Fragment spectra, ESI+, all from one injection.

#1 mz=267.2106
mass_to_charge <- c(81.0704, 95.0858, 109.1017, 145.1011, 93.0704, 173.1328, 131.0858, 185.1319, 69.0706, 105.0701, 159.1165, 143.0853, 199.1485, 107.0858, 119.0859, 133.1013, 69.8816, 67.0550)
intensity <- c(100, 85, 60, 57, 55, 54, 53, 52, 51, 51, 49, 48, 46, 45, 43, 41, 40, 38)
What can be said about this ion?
Ion formula C20H27+; adduct and structure open. Confidence 1.00. Observed at 9.2 min.
Peaks: 67.0550 C5H7+ | 69.0706 C5H9+ (C15H18 lost) | 81.0704 C6H9+ (C14H18 lost) | 93.0704 C7H9+ (C13H18 lost) | 95.0858 C7H11+ (C13H16 lost) | 105.0701 C8H9+ (C12H18 lost) | 107.0858 C8H11+ (C12H16 lost) | 109.1017 C8H13+ (C12H14 lost) | 119.0859 C9H11+ (C11H16 lost) | 131.0858 C10H11+ (C10H16 lost) | 133.1013 C10H13+ (C10H14 lost) | 143.0853 C11H11+ (C9H16 lost) | 145.1011 C11H13+ (C9H14 lost) | 159.1165 C12H15+ (C8H12 lost) | 173.1328 C13H17+ (C7H10 lost) | 185.1319 C14H17+ (C6H10 lost) | 199.1485 C15H19+ (C5H8 lost)

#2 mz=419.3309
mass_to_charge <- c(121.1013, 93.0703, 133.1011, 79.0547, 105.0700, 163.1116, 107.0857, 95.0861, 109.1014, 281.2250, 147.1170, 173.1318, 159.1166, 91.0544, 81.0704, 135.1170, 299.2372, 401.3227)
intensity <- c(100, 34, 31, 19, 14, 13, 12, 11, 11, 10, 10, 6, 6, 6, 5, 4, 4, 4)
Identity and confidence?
Ion formula probably C30H43O+. Confidence 0.74. Observed at 9.2 min.
Peaks: 79.0547 C6H7+ | 81.0704 C6H9+ | 91.0544 C7H7+ | 93.0703 C7H9+ | 95.0861 C7H11+ | 105.0700 C8H9+ | 107.0857 C8H11+ | 109.1014 C8H13+ | 121.1013 C9H13+ | 133.1011 C10H13+ | 135.1170 C10H15+ | 147.1170 C11H15+ | 159.1166 C12H15+ | 163.1116 C11H15O+ | 173.1318 C13H17+ | 299.2372 C21H31O+ (C9H12 lost) | 401.3227 C30H41+ (H2O lost)

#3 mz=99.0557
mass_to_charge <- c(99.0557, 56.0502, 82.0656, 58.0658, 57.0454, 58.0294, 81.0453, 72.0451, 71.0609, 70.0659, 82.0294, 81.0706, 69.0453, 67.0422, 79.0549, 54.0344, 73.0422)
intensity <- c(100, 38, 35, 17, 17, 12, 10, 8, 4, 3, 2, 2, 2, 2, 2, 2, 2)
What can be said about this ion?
Ion formula C4H7N2O+; adduct and structure open. Confidence 1.00. Observed at 9.2 min.
Peaks: 54.0344 C3H4N+ (CH3NO lost) | 56.0502 C3H6N+ (HNCO lost) | 57.0454 C2H5N2+ (C2H2O lost) | 58.0294 C2H4NO+ (C2H3N lost) | 69.0453 C3H5N2+ (CH2O lost) | 71.0609 C3H7N2+ (CO lost) | 72.0451 C3H6NO+ (HCN lost) | 81.0453 C4H5N2+ (H2O lost) | 82.0294 C4H4NO+ (NH3 lost) | 99.0557 C4H7N2O+ (precursor)

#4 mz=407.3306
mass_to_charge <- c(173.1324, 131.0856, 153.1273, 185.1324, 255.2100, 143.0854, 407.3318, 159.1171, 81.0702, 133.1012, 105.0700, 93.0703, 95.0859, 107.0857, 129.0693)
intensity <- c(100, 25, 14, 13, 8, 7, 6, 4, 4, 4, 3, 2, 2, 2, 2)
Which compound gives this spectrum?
Ion formula C29H43O+; adduct and structure open. Likely class: Prenol lipids. Confidence 0.95. Observed at 9.2 min.
Peaks: 81.0702 C6H9+ | 131.0856 C10H11+ | 143.0854 C11H11+ | 153.1273 C10H17O+ | 159.1171 C12H15+ | 173.1324 C13H17+ | 185.1324 C14H17+ | 255.2100 C19H27+ (C10H16O lost) | 407.3318 C29H43O+ (precursor)

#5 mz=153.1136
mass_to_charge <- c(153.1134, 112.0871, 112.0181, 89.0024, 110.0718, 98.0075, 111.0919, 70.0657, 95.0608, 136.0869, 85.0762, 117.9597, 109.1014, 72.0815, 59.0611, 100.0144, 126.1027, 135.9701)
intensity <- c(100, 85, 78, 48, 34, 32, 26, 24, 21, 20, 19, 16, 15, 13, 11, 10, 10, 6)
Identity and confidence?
Ion formula C7H13N4+; adduct and structure open. Confidence 0.97. Observed at 9.2 min.
Peaks: 59.0611 C2H7N2+ (C5H6N2 lost) | 70.0657 C4H8N+ (C3H5N3 lost) | 72.0815 C4H10N+ (C3H3N3 lost) | 85.0762 C4H9N2+ (C3H4N2 lost) | 95.0608 C5H7N2+ (C2H6N2 lost) | 110.0718 C5H8N3+ (C2H5N lost) | 111.0919 C6H11N2+ (CH2N2 lost) | 112.0871 C5H10N3+ (C2H3N lost) | 126.1027 C6H12N3+ (HCN lost) | 136.0869 C7H10N3+ (NH3 lost) | 153.1134 C7H13N4+ (precursor)

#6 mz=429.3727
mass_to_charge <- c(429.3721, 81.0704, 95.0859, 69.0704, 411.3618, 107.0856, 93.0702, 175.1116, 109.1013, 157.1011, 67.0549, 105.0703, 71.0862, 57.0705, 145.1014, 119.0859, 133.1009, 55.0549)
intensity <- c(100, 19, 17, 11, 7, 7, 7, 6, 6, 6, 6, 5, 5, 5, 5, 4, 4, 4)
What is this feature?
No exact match. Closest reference: cholestan-6-oxo-3,5-diol (LMST01010126), CC(C)CCCC(C)C1CCC2C3CC(=O)C4(O)CC(O)CCC4(C)C3CCC12C ([M+H-H2O]+ 401.3414), shifted by +28.0313 (+C2H4). That gives C29H49O2+. Treat the relationship as a lead only. Observed at 9.3 min.
Peaks: 55.0549 C4H7+ | 57.0705 C4H9+ | 67.0549 C5H7+ | 69.0704 C5H9+ | 71.0862 C5H11+ | 81.0704 C6H9+ | 93.0702 C7H9+ | 95.0859 C7H11+ | 105.0703 C8H9+ | 107.0856 C8H11+ | 109.1013 C8H13+ | 119.0859 C9H11+ | 133.1009 C10H13+ | 145.1014 C11H13+ | 157.1011 C12H13+ | 175.1116 C12H15O+ | 411.3618 C29H47O+ (H2O lost) | 429.3721 C29H49O2+ (precursor)

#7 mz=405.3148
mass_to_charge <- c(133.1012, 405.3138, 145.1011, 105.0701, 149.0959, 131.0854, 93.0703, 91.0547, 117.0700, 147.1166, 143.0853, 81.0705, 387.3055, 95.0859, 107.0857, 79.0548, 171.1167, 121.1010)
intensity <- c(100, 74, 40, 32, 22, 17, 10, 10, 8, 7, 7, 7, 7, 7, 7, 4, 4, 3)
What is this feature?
Ion formula probably C29H41O+. Confidence 0.76. Observed at 9.3 min.
Peaks: 81.0705 C6H9+ | 91.0547 C7H7+ | 93.0703 C7H9+ | 95.0859 C7H11+ | 105.0701 C8H9+ | 107.0857 C8H11+ | 117.0700 C9H9+ | 131.0854 C10H11+ | 133.1012 C10H13+ | 143.0853 C11H11+ | 145.1011 C11H13+ | 147.1166 C11H15+ | 149.0959 C10H13O+ | 387.3055 C29H39+ (H2O lost) | 405.3138 C29H41O+ (precursor)

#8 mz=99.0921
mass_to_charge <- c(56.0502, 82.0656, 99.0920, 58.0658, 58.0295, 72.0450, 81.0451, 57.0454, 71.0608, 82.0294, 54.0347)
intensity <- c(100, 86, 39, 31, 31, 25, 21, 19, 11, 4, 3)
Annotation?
Ion formula C5H11N2+; adduct and structure open. Confidence 0.99. Observed at 9.4 min.
Peaks: 56.0502 C3H6N+ (C2H5N lost) | 57.0454 C2H5N2+ (C3H6 lost) | 58.0658 C3H8N+ (C2H3N lost) | 71.0608 C3H7N2+ (C2H4 lost) | 82.0656 C5H8N+ (NH3 lost) | 99.0920 C5H11N2+ (precursor)

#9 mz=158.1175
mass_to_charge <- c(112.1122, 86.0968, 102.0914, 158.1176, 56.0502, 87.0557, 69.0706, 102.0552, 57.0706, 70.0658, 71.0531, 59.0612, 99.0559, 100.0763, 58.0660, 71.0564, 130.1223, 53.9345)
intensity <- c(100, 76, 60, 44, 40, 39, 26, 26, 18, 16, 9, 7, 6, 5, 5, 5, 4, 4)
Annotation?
C8H16NO2+; most likely C8H15NO2 as [M+H]+. No structure assigned. Confidence 0.92. Observed at 9.5 min.
Peaks: 56.0502 C3H6N+ (C5H10O2 lost) | 57.0706 C4H9+ (C4H7NO2 lost) | 58.0660 C3H8N+ (C5H8O2 lost) | 69.0706 C5H9+ (C3H7NO2 lost) | 70.0658 C4H8N+ (C4H8O2 lost) | 86.0968 C5H12N+ (C3H4O2 lost) | 100.0763 C5H10NO+ (C3H6O lost) | 102.0552 C4H8NO2+ (C4H8 lost) | 102.0914 C5H12NO+ (C3H4O lost) | 112.1122 C7H14N+ (CH2O2 lost) | 130.1223 C7H16NO+ (CO lost) | 158.1176 C8H16NO2+ (precursor)

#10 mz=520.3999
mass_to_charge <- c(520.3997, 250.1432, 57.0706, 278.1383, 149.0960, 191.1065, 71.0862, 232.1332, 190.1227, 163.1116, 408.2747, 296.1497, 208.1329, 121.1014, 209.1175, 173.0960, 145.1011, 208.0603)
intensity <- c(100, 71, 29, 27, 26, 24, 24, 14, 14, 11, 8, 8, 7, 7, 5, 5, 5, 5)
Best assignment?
Ion formula probably C31H54NO5+. Confidence 0.53. Observed at 9.5 min.
Peaks: 57.0706 C4H9+ | 71.0862 C5H11+ | 121.1014 C9H13+ | 145.1011 C11H13+ | 149.0960 C10H13O+ | 163.1116 C11H15O+ | 173.0960 C12H13O+ | 190.1227 C12H16NO+ | 191.1065 C12H15O2+ | 208.0603 C10H10NO4+ | 208.1329 C12H18NO2+ | 209.1175 C12H17O3+ | 232.1332 C14H18NO2+ | 250.1432 C14H20NO3+ | 278.1383 C15H20NO4+ | 296.1497 C15H22NO5+ | 408.2747 C23H38NO5+ (C8H16 lost) | 520.3997 C31H54NO5+ (precursor)

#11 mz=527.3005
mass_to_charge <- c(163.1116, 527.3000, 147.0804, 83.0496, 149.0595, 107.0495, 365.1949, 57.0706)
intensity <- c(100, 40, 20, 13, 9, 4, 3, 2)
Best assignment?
Level 4: C31H43O7+. Observed at 9.5 min.
Peaks: 83.0496 C5H7O+ | 147.0804 C10H11O+ | 149.0595 C9H9O2+ | 163.1116 C11H15O+ | 527.3000 C31H43O7+ (precursor)

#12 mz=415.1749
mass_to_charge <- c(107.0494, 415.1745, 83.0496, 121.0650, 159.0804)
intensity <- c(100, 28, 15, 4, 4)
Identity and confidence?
Precursor ion composition C23H27O7+; no structure assigned. Observed at 9.5 min.
Peaks: 83.0496 C5H7O+ | 107.0494 C7H7O+ | 121.0650 C8H9O+ | 415.1745 C23H27O7+ (precursor)

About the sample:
Acquired on: Q Exactive Plus
Setting: city: Norman
Method: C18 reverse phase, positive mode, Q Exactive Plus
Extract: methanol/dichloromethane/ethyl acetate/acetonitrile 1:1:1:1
State: OK
Material: backyard soil
Data set: Universtiy of Oklahoma USA soils 2019
